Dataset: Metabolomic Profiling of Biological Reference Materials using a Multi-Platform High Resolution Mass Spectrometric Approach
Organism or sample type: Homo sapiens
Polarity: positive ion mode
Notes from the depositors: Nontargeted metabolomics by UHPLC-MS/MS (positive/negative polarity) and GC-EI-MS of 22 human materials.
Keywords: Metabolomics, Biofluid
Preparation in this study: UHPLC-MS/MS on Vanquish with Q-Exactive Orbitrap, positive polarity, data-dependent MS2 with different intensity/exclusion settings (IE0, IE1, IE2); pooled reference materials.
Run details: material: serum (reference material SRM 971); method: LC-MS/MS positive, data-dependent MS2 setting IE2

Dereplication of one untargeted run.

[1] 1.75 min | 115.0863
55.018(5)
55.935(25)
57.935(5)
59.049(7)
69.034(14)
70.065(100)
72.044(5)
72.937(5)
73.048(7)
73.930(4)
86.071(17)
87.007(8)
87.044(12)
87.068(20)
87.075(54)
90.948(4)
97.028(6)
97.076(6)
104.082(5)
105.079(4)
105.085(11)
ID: C5H11N2O+; most likely C5H10N2O as [M+H]+. No structure assigned. Likely class: Carboxylic acids and derivatives.
Ranked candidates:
  Ornithine, NCCCC(N)C(=O)O as [M+H-H2O]+ 12%
  prolinamide, NC(=O)C1CCCN1 as [M+H]+ 9%
  3-aminopiperidin-2-one, NC1CCCNC1=O as [M+H]+ 8%
  something else 71%
Peaks:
  m/z 55.018 C3H3O+ (C2H8N2 lost)
  m/z 59.049 C3H7O+ (C2H4N2 lost)
  m/z 69.034 C4H5O+ (CH6N2 lost)
  m/z 70.065 C4H8N+ (CH3NO lost)
  m/z 72.044 C3H6NO+ (C2H5N lost)
  m/z 97.076 C5H9N2+ (H2O lost)

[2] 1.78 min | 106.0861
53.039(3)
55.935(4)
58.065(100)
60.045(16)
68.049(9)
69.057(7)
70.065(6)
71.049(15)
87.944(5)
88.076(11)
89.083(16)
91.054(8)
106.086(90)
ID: C4H12NO2+; most likely C4H11NO2 as [M+H]+. No structure assigned.
Ranked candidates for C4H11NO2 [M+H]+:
  2-hydroxy-N,N-dimethylethanamine oxide, C[N+](C)([O-])CCO 49%
  something else 51%
Peaks:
  m/z 58.065 C3H8N+ (CH4O2 lost)
  m/z 60.045 C2H6NO+ (C2H6O lost)
  m/z 70.065 C4H8N+ (2 H2O lost)
  m/z 71.049 C4H7O+ (H2O + NH3 lost)
  m/z 88.076 C4H10NO+ (H2O lost)
  m/z 106.086 C4H12NO2+ (precursor)

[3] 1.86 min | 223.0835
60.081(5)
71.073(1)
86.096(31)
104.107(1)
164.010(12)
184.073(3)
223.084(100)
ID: C7H16N2O4P+; most likely C7H16N2O4P as [M]+. No structure assigned.
Ranked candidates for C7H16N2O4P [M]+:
  C[N+](C)(C)CCOP(=O)(O)OCC#N (in silico) 23%
  something else 77%
Peaks:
  m/z 60.081 C3H10N+ (C4H6NO4P lost)
  m/z 86.096 C5H12N+ (C2H4NO4P lost)
  m/z 164.010 C4H7NO4P+ (C3H9N lost)
  m/z 184.073 C5H15NO4P+ (C2HN lost)
  m/z 223.084 C7H16N2O4P+ (precursor)

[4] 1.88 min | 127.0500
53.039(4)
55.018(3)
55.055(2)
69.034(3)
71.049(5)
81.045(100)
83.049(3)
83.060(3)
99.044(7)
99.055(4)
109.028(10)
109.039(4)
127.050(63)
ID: C5H7N2O2+; most likely C5H6N2O2 as [M+H]+. No structure assigned.
Ranked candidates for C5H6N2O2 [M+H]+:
  4-imidazoleacetic acid, O=C(O)Cc1cnc[nH]1 38%
  4,5-dihydropyrimidine-4-carboxylic acid, O=C(O)C1CC=NC=N1 7%
  something else 55%
Peaks:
  m/z 53.039 C4H5+ (CH2N2O2 lost)
  m/z 71.049 C4H7O+ (CN2O lost)
  m/z 81.045 C4H5N2+ (CH2O2 lost)
  m/z 99.055 C4H7N2O+ (CO lost)
  m/z 109.039 C5H5N2O+ (H2O lost)
  m/z 127.050 C5H7N2O2+ (precursor)

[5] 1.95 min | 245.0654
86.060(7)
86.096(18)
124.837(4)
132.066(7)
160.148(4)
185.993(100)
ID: The ion is C7H15N2NaO4P+. This ion alone may not settle the call.
Peaks:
  m/z 86.060 C4H8NO+ (C3H7NNaO3P lost)
  m/z 86.096 C5H12N+ (C2H3NNaO4P lost)
  m/z 185.993 C4H6NNaO4P+ (C3H9N lost)

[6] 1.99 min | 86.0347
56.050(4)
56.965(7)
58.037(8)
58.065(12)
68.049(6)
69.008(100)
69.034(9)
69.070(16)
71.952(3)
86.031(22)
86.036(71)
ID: C2H4N3O+; most likely C2H3N3O as [M+H]+. No structure assigned.
Ranked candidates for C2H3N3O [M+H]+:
  N=c1cn[nH]o1 17%
  cyanourea, N#CNC(N)=O 3%
  something else 80%
Peaks:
  m/z 69.008 C2HN2O+ (NH3 lost)
  m/z 86.036 C2H4N3O+ (precursor)

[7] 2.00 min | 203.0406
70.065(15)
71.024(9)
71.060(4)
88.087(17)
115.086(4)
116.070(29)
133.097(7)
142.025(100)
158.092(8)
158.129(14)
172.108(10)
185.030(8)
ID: The ion is C5H7N4O5+. This ion alone may not settle the call.
Peaks:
  m/z 71.024 C2H3N2O+ (C3H4N2O4 lost)
  m/z 142.025 C4H4N3O3+ (CH3NO2 lost)
  m/z 185.030 C5H5N4O4+ (H2O lost)

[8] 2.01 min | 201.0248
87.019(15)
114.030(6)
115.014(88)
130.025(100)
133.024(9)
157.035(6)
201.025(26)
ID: C5H5N4O5+; most likely C5H4N4O5 as [M+H]+. No structure assigned.
Peaks:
  m/z 87.019 C2H3N2O2+ (C3H2N2O3 lost)
  m/z 114.030 C3H4N3O2+ (C2HNO3 lost)
  m/z 115.014 C3H3N2O3+ (C2H2N2O2 lost)
  m/z 130.025 C3H4N3O3+ (C2HNO2 lost)
  m/z 133.024 C3H5N2O4+ (C2N2O lost)
  m/z 157.035 C4H5N4O3+ (CO2 lost)
  m/z 201.025 C5H5N4O5+ (precursor)

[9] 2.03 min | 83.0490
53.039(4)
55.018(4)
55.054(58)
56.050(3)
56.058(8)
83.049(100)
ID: The ion is C5H7O+.
Peaks:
  m/z 53.039 C4H5+ (CH2O lost)
  m/z 55.018 C3H3O+ (C2H4 lost)
  m/z 55.054 C4H7+ (CO lost)
  m/z 83.049 C5H7O+ (precursor)

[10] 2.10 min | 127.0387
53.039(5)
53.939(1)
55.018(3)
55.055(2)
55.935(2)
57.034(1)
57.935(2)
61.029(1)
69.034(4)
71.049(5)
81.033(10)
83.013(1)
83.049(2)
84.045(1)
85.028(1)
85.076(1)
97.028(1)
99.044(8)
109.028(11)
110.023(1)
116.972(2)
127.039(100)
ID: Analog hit: patulin | O=C1C=C2C(=CCOC2O)O1 | [M+H]+ | delta -27.9949 | -CO. Ion C6H7O3+, neutral C6H6O3. The formula is firmer than the structure.
Peaks:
  m/z 53.039 C4H5+ (C2H2O3 lost)
  m/z 55.018 C3H3O+ (C3H4O2 lost)
  m/z 55.055 C4H7+ (C2O3 lost)
  m/z 57.034 C3H5O+ (C3H2O2 lost)
  m/z 71.049 C4H7O+ (C2O2 lost)
  m/z 81.033 C5H5O+ (CH2O2 lost)
  m/z 83.013 C4H3O2+ (C2H4O lost)
  m/z 83.049 C5H7O+ (CO2 lost)
  m/z 85.028 C4H5O2+ (C2H2O lost)
  m/z 99.044 C5H7O2+ (CO lost)
  m/z 109.028 C6H5O2+ (H2O lost)
  m/z 127.039 C6H7O3+ (precursor)

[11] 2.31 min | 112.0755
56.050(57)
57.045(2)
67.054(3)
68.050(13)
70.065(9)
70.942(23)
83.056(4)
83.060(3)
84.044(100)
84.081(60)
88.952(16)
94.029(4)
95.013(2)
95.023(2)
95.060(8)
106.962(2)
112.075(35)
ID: The ion is C6H10NO+. May be an in-source fragment.
Peaks:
  m/z 56.050 C3H6N+ (C3H4O lost)
  m/z 68.050 C4H6N+ (C2H4O lost)
  m/z 70.065 C4H8N+ (C2H2O lost)
  m/z 84.044 C4H6NO+ (C2H4 lost)
  m/z 84.081 C5H10N+ (CO lost)
  m/z 112.075 C6H10NO+ (precursor)

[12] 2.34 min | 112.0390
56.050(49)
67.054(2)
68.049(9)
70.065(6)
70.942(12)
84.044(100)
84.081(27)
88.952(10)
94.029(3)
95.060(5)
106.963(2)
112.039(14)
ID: The ion is C5H6NO2+.
Ranked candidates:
  5-hydroxy-1H-pyrrole-2-carbaldehyde, O=Cc1ccc(O)[nH]1 as [M+H]+ 10%
  3-hydroxy-1H-pyrrole-2-carbaldehyde, O=Cc1[nH]ccc1O as [M+H]+ 8%
  Pyroglutamic acid, O=C1CCC(C(=O)O)N1 as [M+H-H2O]+ 6%
  5-imino-4-methylfuran-2-one, CC1=CC(=O)OC1=N as [M+H]+ 4%
  something else 72%
Peaks:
  m/z 56.050 C3H6N+ (C2O2 lost)
  m/z 68.049 C4H6N+ (CO2 lost)
  m/z 84.044 C4H6NO+ (CO lost)
  m/z 112.039 C5H6NO2+ (precursor)

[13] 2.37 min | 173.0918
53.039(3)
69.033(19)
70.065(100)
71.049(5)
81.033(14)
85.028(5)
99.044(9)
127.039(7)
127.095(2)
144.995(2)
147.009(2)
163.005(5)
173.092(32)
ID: C7H13N2O3+; most likely C7H12N2O3 as [M+H]+. No structure assigned. Likely class: Carboxylic acids and derivatives.
Peaks:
  m/z 69.033 C4H5O+ (C3H8N2O2 lost)
  m/z 70.065 C4H8N+ (C3H5NO3 lost)
  m/z 71.049 C4H7O+ (C3H6N2O2 lost)
  m/z 81.033 C5H5O+ (C2H8N2O2 lost)
  m/z 85.028 C4H5O2+ (C3H8N2O lost)
  m/z 99.044 C5H7O2+ (C2H6N2O lost)
  m/z 127.039 C6H7O3+ (CH6N2 lost)
  m/z 173.092 C7H13N2O3+ (precursor)

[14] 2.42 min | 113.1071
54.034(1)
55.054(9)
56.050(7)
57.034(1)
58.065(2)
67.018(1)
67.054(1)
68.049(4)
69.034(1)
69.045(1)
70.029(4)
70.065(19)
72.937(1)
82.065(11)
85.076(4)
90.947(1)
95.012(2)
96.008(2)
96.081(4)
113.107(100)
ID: C6H13N2+; most likely C6H12N2 as [M+H]+. No structure assigned.
Peaks:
  m/z 54.034 C3H4N+ (C3H9N lost)
  m/z 55.054 C4H7+ (C2H6N2 lost)
  m/z 56.050 C3H6N+ (C3H7N lost)
  m/z 58.065 C3H8N+ (C3H5N lost)
  m/z 67.054 C5H7+ (CH6N2 lost)
  m/z 68.049 C4H6N+ (C2H7N lost)
  m/z 70.065 C4H8N+ (C2H5N lost)
  m/z 82.065 C5H8N+ (CH5N lost)
  m/z 85.076 C4H9N2+ (C2H4 lost)
  m/z 96.081 C6H10N+ (NH3 lost)
  m/z 113.107 C6H13N2+ (precursor)

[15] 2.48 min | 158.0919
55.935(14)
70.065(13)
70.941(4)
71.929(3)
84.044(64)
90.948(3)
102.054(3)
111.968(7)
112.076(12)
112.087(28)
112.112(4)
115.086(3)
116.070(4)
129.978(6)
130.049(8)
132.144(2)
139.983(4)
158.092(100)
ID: C6H12N3O2+; most likely C6H11N3O2 as [M+H]+. No structure assigned.
Peaks:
  m/z 70.065 C4H8N+ (C2H4N2O2 lost)
  m/z 84.044 C4H6NO+ (C2H6N2O lost)
  m/z 102.054 C4H8NO2+ (C2H4N2 lost)
  m/z 112.087 C5H10N3+ (CH2O2 lost)
  m/z 115.086 C5H11N2O+ (HNCO lost)
  m/z 116.070 C5H10NO2+ (CH2N2 lost)
  m/z 158.092 C6H12N3O2+ (precursor)

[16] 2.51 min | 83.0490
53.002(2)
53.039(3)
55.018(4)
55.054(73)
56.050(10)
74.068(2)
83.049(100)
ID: The ion is C5H7O+.
Peaks:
  m/z 53.039 C4H5+ (CH2O lost)
  m/z 55.018 C3H3O+ (C2H4 lost)
  m/z 55.054 C4H7+ (CO lost)
  m/z 83.049 C5H7O+ (precursor)

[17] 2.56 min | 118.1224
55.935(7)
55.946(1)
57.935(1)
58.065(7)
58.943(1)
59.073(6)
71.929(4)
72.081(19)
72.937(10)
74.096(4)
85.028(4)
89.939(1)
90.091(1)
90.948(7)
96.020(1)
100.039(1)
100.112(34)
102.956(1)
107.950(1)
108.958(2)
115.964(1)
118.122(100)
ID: The ion is C6H16NO+. Likely class: Organonitrogen compounds.
Ranked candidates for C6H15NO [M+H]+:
  N,N-Diethylethanolamine, CCN(CC)CCO 33%
  something else 67%
Peaks:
  m/z 58.065 C3H8N+ (C3H8O lost)
  m/z 72.081 C4H10N+ (C2H6O lost)
  m/z 74.096 C4H12N+ (C2H4O lost)
  m/z 100.112 C6H14N+ (H2O lost)
  m/z 118.122 C6H16NO+ (precursor)

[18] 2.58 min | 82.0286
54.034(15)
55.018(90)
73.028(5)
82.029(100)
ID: The ion is C4H4NO+.
Peaks:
  m/z 54.034 C3H4N+ (CO lost)
  m/z 55.018 C3H3O+ (HCN lost)
  m/z 82.029 C4H4NO+ (precursor)

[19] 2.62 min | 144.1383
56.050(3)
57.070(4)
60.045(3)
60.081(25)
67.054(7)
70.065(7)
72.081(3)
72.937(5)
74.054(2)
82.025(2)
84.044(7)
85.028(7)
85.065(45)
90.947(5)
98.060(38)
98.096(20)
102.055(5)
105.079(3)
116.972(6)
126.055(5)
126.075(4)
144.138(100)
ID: The ion is C8H18NO+.
Ranked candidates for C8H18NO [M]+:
  trimethyl(5-oxopentyl)azanium, C[N+](C)(C)CCCCC=O 10%
  N,N,N-trimethyl-N-(4-oxopentyl)ammonium, CC(=O)CCC[N+](C)(C)C 6%
  CC(CC=O)C[N+](C)(C)C (in silico) 3%
  something else 81%
Peaks:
  m/z 56.050 C3H6N+ (C5H12O lost)
  m/z 57.070 C4H9+ (C4H9NO lost)
  m/z 60.045 C2H6NO+ (C6H12 lost)
  m/z 60.081 C3H10N+ (C5H8O lost)
  m/z 67.054 C5H7+ (C3H11NO lost)
  m/z 70.065 C4H8N+ (C4H10O lost)
  m/z 72.081 C4H10N+ (C4H8O lost)
  m/z 85.065 C5H9O+ (C3H9N lost)
  m/z 98.096 C6H12N+ (C2H6O lost)
  m/z 144.138 C8H18NO+ (precursor)

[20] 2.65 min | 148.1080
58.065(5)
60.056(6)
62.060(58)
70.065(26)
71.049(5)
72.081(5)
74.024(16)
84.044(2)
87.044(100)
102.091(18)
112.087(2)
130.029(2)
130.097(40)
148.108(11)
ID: C5H14N3O2+; most likely C5H13N3O2 as [M+H]+. No structure assigned.
Peaks:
  m/z 58.065 C3H8N+ (C2H6N2O2 lost)
  m/z 62.060 C2H8NO+ (C3H6N2O lost)
  m/z 70.065 C4H8N+ (CH6N2O2 lost)
  m/z 71.049 C4H7O+ (CH7N3O lost)
  m/z 72.081 C4H10N+ (CH4N2O2 lost)
  m/z 74.024 C2H4NO2+ (C3H10N2 lost)
  m/z 87.044 C4H7O2+ (CH7N3 lost)
  m/z 130.097 C5H12N3O+ (H2O lost)
  m/z 148.108 C5H14N3O2+ (precursor)

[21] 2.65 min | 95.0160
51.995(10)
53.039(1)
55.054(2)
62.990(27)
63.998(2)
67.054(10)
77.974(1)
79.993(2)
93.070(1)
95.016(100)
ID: The ion is C2H7O2S+. Likely class: Sulfonyls.
Peaks:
  m/z 62.990 CH3OS+ (CH4O lost)
  m/z 95.016 C2H7O2S+ (precursor)

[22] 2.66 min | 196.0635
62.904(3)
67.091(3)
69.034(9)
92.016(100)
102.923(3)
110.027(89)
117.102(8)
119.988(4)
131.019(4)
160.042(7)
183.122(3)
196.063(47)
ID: C6H14NO4S+; most likely C6H13NO4S as [M+H]+. No structure assigned.
Ranked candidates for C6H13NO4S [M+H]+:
  CC(CC(=O)O)S(=O)(=O)CCN (in silico) 14%
  something else 86%
Peaks:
  m/z 69.034 C4H5O+ (C2H9NO3S lost)
  m/z 92.016 C2H6NOS+ (C4H8O3 lost)
  m/z 110.027 C2H8NO2S+ (C4H6O2 lost)
  m/z 160.042 C6H10NO2S+ (2 H2O lost)
  m/z 196.063 C6H14NO4S+ (precursor)

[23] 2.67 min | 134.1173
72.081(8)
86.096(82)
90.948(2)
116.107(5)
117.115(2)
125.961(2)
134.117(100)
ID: The ion is C6H16NO2+. Likely class: Organonitrogen compounds.
Peaks:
  m/z 72.081 C4H10N+ (C2H6O2 lost)
  m/z 86.096 C5H12N+ (CH4O2 lost)
  m/z 116.107 C6H14NO+ (H2O lost)
  m/z 134.117 C6H16NO2+ (precursor)

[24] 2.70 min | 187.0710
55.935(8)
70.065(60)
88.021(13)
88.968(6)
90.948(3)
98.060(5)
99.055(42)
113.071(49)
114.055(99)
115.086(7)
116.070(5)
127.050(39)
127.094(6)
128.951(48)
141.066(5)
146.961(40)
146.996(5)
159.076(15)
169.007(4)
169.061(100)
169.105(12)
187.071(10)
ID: C7H11N2O4+; most likely C7H10N2O4 as [M+H]+. No structure assigned.
Ranked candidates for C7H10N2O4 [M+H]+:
  aspartyl-alanyl-diketopiperazine, CC1NC(=O)C(CC(=O)O)NC1=O 17%
  something else 83%
Peaks:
  m/z 70.065 C4H8N+ (C3H3NO4 lost)
  m/z 98.060 C5H8NO+ (C2H3NO3 lost)
  m/z 99.055 C4H7N2O+ (C3H4O3 lost)
  m/z 113.071 C5H9N2O+ (C2H2O3 lost)
  m/z 114.055 C5H8NO2+ (C2H3NO2 lost)
  m/z 115.086 C5H11N2O+ (C2O3 lost)
  m/z 116.070 C5H10NO2+ (C2HNO2 lost)
  m/z 127.050 C5H7N2O2+ (C2H4O2 lost)
  m/z 141.066 C6H9N2O2+ (CH2O2 lost)
  m/z 159.076 C6H11N2O3+ (CO lost)
  m/z 169.061 C7H9N2O3+ (H2O lost)
  m/z 187.071 C7H11N2O4+ (precursor)

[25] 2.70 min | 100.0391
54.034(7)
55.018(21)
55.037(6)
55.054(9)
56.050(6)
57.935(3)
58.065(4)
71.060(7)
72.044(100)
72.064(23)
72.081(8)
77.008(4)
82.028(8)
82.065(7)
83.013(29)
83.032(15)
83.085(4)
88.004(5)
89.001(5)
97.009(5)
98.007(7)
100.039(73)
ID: C4H6NO2+; most likely C4H5NO2 as [M+H]+. No structure assigned.
Ranked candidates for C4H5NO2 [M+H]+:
  Succinimide, O=C1CCC(=O)N1 32%
  5-iminooxolan-2-one, N=C1CCC(=O)O1 12%
  something else 56%
Peaks:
  m/z 54.034 C3H4N+ (CH2O2 lost)
  m/z 55.018 C3H3O+ (CH3NO lost)
  m/z 56.050 C3H6N+ (CO2 lost)
  m/z 72.044 C3H6NO+ (CO lost)
  m/z 82.028 C4H4NO+ (H2O lost)
  m/z 83.013 C4H3O2+ (NH3 lost)
  m/z 100.039 C4H6NO2+ (precursor)
